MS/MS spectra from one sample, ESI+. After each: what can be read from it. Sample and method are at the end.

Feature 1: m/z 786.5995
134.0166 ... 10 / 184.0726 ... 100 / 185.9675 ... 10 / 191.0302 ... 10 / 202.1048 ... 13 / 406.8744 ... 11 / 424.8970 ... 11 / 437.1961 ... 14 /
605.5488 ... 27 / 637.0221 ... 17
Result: phosphatidylcholine; PC 36:2; C44H84NO8P; [M+H]+. Retention 6.3 min.
Annotated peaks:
  191.0302: C3H12O7P+
  605.5488: C39H73O4+ loss of C5H12NO4P

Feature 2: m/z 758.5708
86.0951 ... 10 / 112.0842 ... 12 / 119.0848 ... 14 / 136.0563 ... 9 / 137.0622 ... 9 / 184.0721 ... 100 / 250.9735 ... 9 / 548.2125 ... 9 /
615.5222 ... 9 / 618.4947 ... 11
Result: Lipid: PC 34:2 (C42H80NO8P, [M+H]+). Sum composition; the individual chains are not resolved. Retention 6.4 min.
Annotated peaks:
  86.0951: C5H12N+
  119.0848: C9H11+

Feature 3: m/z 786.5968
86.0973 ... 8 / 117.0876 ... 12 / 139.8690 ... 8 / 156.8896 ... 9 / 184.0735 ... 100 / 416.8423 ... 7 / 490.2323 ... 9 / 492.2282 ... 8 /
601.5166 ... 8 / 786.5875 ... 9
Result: Level 3: PC 36:2 | C44H84NO8P | [M+H]+. Only the total of carbons and double bonds is known. Retention 6.7 min.
Annotated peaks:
  86.0973: C5H12N+
  601.5166: C39H69O4+ loss of C5H16NO4P

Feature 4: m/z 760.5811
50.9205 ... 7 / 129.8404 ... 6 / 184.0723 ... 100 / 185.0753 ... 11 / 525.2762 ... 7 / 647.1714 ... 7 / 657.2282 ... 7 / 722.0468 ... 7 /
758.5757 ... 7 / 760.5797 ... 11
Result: phosphatidylcholine; PC 34:1; C42H82NO8P; [M+H]+. Retention 6.8 min.

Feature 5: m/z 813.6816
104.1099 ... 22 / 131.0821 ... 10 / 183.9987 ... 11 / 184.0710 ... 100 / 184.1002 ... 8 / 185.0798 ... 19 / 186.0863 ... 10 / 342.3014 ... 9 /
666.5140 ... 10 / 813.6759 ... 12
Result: Fragments are those of a sphingomyelin. Mass fits SM 42:2;O2, C47H93N2O6P, as [M+H]+. Retention 6.9 min.
Annotated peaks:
  131.0821: C5H11N2O2+
  183.9987: C3H7NO6P+
  813.6759: C47H94N2O6P+ (precursor)

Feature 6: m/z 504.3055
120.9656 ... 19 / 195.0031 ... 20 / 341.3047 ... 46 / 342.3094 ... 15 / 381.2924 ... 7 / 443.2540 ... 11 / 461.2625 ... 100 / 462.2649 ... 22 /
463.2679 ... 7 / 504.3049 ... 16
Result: Level 3: C23H48NO7P | [M+Na]+ | LPE 18:0 or isomer. Retention 7.4 min.
Annotated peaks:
  341.3047: C21H41O3+ loss of C2H7NNaO4P
  443.2540: C21H41NaO6P+ loss of C2H7NO
  461.2625: C21H43NaO7P+ loss of C2H5N
  504.3049: C23H48NNaO7P+ (precursor)

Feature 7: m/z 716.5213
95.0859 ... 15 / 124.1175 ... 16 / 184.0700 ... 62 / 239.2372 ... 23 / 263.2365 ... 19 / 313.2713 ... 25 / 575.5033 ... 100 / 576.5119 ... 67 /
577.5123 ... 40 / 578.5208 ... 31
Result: The ion is C39H75NO8P+. Confidence 0.99. Retention 7.5 min.
Annotated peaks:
  95.0859: C7H11+
  239.2372: C16H31O+
  263.2365: C18H31O+
  313.2713: C19H37O3+
  575.5033: C37H67O4+ loss of C2H8NO4P
  576.5119: C33H71NO4P+ loss of C6H4O4

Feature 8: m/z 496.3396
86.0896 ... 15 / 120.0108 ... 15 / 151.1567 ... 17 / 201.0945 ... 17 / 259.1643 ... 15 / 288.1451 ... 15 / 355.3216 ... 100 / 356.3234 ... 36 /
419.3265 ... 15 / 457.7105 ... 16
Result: lysophosphatidylethanolamine; LPE 19:0; C24H50NO7P; [M+H]+. Retention 7.7 min.
Annotated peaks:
  355.3216: C22H43O3+ loss of C2H8NO4P
  419.3265: C23H48O4P+ loss of CH3NO3

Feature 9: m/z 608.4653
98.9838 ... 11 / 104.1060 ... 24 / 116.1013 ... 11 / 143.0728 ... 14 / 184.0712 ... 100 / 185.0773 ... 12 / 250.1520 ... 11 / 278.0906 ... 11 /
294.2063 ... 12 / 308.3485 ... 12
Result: Fragments are those of a lysophosphatidylcholine. Mass fits LPC 24:0, C32H66NO7P, as [M+H]+. Retention 8.0 min.
Annotated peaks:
  98.9838: H4O4P+
  104.1060: C5H14NO+
  294.2063: C17H28NO3+

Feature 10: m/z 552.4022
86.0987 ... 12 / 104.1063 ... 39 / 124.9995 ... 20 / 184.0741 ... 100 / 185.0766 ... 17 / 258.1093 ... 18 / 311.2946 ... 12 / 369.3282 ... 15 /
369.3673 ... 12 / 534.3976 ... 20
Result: [M+H]+ of LPC 20:0, C28H58NO7P (rule-based lipid annotation). The spectrum gives chain length, not branching or attachment site. Retention 8.2 min.
Annotated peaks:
  104.1063: C5H14NO+
  124.9995: C2H6O4P+
  311.2946: C20H39O2+

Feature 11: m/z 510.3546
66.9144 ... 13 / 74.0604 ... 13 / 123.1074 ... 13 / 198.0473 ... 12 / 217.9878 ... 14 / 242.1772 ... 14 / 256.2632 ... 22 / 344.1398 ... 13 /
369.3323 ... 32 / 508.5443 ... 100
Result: [M+H]+ of LPE 20:0, C25H52NO7P (rule-based lipid annotation). Retention 8.2 min.
Annotated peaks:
  74.0604: C3H8NO+
  256.2632: C16H34NO+
  369.3323: C23H45O3+ loss of C2H8NO4P

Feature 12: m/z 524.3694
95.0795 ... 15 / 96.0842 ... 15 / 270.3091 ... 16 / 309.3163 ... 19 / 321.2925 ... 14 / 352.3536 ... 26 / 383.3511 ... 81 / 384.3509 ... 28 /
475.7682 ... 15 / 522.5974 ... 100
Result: Level 3: LPE 21:0 | C26H54NO7P | [M+H]+. Retention 8.4 min.
Annotated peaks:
  309.3163: C21H41O+
  352.3536: C23H46NO+ loss of C3H9O6P
  383.3511: C24H47O3+ loss of C2H8NO4P

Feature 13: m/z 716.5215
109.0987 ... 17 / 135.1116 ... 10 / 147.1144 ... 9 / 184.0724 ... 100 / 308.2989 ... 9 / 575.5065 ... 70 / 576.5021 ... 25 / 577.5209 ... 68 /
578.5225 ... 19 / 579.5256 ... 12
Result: The ion is C39H75NO8P+. Class: Glycerophospholipids. Confidence 0.99. Retention 8.6 min.
Annotated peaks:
  575.5065: C37H67O4+ loss of C2H8NO4P
  577.5209: C37H69O4+ loss of C2H6NO4P

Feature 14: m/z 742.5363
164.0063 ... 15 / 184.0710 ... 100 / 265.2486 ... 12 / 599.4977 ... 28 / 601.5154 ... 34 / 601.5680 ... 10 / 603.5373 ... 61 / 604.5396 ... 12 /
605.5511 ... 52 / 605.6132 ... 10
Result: The ion is C41H77NO8P+. Class: Glycerophospholipids. Confidence 0.92. Retention 8.8 min.
Annotated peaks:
  601.5154: C39H69O4+ loss of C2H8NO4P
  603.5373: C39H71O4+ loss of C2H6NO4P
  605.5511: C39H73O4+ loss of C2H4NO4P

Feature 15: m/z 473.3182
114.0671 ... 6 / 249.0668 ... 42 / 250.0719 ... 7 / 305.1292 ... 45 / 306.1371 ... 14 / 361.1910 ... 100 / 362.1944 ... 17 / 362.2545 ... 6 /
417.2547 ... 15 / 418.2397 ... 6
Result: Ion C29H46O3P+, likely [M+H]+ of C29H45O3P; structure open. Confidence 0.90. Retention 9.8 min.
Candidates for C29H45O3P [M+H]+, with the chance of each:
  CC(C)(C)c1ccc(OP(C)(=O)Oc2ccc(C(C)(C)C)cc2C(C)(C)C)c(C(C)(C)C)c1: 0.25
  bis(2,4-ditert-butylphenyl) methyl phosphite, COP(Oc1ccc(C(C)(C)C)cc1C(C)(C)C)Oc1ccc(C(C)(C)C)cc1C(C)(C)C: 0.14
  Cc1cc(C(C)(C)C)c(OP(O)Oc2ccc(C(C)(C)C)cc2C(C)(C)C)c(C(C)(C)C)c1: 0.11
  not listed: 0.50
Annotated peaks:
  249.0668: C13H14O3P+
  305.1292: C17H22O3P+ loss of C12H24
  361.1910: C21H30O3P+ loss of C8H16
  417.2547: C25H38O3P+ loss of C4H8

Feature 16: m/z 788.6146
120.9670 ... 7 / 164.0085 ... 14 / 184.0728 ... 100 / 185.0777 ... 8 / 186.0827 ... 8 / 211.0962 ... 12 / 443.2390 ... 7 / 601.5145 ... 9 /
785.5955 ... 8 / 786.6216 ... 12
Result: Fragments are those of a phosphatidylcholine. Mass fits PC 36:1, C44H86NO8P, as [M+H]+. Sum composition; the individual chains are not resolved. Retention 11.9 min.
Annotated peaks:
  120.9670: C2H2O4P+
  211.0962: C11H15O4+

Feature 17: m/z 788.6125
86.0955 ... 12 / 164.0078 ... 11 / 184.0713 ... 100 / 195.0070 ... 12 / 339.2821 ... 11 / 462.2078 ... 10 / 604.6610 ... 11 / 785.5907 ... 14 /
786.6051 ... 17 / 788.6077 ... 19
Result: Level 3: PC 36:1 | C44H86NO8P | [M+H]+. Retention 12.7 min.
Annotated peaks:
  86.0955: C5H12N+
  788.6077: C44H87NO8P+ (precursor)

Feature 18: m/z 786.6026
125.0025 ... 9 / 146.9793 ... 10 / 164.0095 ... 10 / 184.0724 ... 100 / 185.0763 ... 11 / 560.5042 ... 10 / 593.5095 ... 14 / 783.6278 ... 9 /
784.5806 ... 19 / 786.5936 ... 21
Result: The ion is C44H85NO8P+. Confidence 0.92. Retention 12.8 min.
Annotated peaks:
  164.0095: C4H7NO4P+
  560.5042: C36H66NO3+
  593.5095: C37H69O5+ loss of C7H16NO3P
  786.5936: C44H85NO8P+ (precursor)

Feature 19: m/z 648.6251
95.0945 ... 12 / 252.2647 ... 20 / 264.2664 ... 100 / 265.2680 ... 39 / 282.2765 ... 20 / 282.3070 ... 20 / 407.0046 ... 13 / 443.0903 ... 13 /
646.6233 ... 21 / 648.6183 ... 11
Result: Level 3: Cer 18:1;O2/24:1 | C42H81NO3 | [M+H]+. Retention 13.1 min.
Annotated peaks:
  264.2664: C18H34N+
  282.2765: C18H36NO+

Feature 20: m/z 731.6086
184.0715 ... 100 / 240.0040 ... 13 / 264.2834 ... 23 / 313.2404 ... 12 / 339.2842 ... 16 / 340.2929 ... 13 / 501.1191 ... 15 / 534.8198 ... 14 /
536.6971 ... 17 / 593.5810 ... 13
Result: Level 3: SM 36:1;O2 | C41H83N2O6P | [M+H]+. Retention 13.4 min.

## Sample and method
Source given for the study: Homo sapiens
MS platform: maXis
Preparation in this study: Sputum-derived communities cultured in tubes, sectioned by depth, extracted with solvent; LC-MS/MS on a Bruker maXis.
Treatment: tobramycin
Material: sputum culture section
Data set: 3D WinCF Tubes
